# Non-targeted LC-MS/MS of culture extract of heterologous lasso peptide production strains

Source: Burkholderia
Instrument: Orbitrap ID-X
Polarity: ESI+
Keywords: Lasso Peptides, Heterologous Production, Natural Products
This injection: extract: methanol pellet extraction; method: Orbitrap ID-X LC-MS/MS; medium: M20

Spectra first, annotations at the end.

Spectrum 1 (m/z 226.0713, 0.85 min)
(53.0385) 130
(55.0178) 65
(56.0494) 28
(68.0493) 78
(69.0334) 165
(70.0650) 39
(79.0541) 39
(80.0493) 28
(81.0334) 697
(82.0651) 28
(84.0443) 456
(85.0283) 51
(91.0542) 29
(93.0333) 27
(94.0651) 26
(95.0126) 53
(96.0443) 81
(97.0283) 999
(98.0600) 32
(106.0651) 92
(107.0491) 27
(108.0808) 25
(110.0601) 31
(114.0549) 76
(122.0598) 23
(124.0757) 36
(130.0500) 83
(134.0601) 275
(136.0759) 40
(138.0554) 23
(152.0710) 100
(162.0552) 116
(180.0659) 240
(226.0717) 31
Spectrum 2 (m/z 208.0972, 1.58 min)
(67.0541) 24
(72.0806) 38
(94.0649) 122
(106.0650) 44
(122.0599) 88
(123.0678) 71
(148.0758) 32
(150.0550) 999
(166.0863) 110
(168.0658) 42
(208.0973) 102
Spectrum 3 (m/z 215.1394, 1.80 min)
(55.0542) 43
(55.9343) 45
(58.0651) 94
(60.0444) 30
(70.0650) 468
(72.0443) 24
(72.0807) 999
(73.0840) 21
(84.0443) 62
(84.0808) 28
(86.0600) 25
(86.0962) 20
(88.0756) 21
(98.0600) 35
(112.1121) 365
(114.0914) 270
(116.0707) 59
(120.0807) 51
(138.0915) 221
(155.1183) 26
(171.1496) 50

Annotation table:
1 (226.0713): The ion is C10H12NO5+.
Peak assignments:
  53.0385 C4H5+
  55.0178 C3H3O+
  68.0493 C4H6N+
  69.0334 C4H5O+
  81.0334 C5H5O+
  84.0443 C4H6NO+
  85.0283 C4H5O2+
  95.0126 C5H3O2+
  96.0443 C5H6NO+
  97.0283 C5H5O2+
  106.0651 C7H8N+
  114.0549 C5H8NO2+
  130.0500 C5H8NO3+ (loss of C5H4O2)
  134.0601 C8H8NO+ (loss of C2H4O4)
  136.0759 C8H10NO+ (loss of C2H2O4)
  152.0710 C8H10NO2+ (loss of C2H2O3)
  162.0552 C9H8NO2+ (loss of CH2O2 + H2O)
  180.0659 C9H10NO3+ (loss of CH2O2)
  226.0717 C10H12NO5+ precursor
2 (208.0972): Likely formula C11H13NO3 ([M+H]+, ion C11H14NO3+). (p = 0.94).
Peak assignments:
  94.0649 C6H8N+
  106.0650 C7H8N+
  122.0599 C7H8NO+ (loss of C4H6O2)
  150.0550 C8H8NO2+ (loss of C3H6O)
  166.0863 C9H12NO2+ (loss of C2H2O)
  168.0658 C8H10NO3+ (loss of C3H4)
  208.0973 C11H14NO3+ precursor
3 (215.1394): Likely formula C10H18N2O3 ([M+H]+, ion C10H19N2O3+).
Structure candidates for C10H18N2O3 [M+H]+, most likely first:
  prop-2-enyl N-(4-acetamidobutyl)carbamate, C=CCOC(=O)NCCCCNC(C)=O (0.46)
  CC(=O)NCCCCNC(C)=CC(=O)O (in silico) (0.03)
  other (0.51)
Peak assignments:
  55.0542 C4H7+
  58.0651 C3H8N+
  70.0650 C4H8N+
  72.0807 C4H10N+
  84.0443 C4H6NO+
  112.1121 C7H14N+
  114.0914 C6H12NO+
  116.0707 C5H10NO2+ (loss of C5H9NO)
  120.0807 C8H10N+ (loss of C2H9NO3)
  138.0915 C8H12NO+ (loss of C2H7NO2)
  171.1496 C9H19N2O+ (loss of CO2)
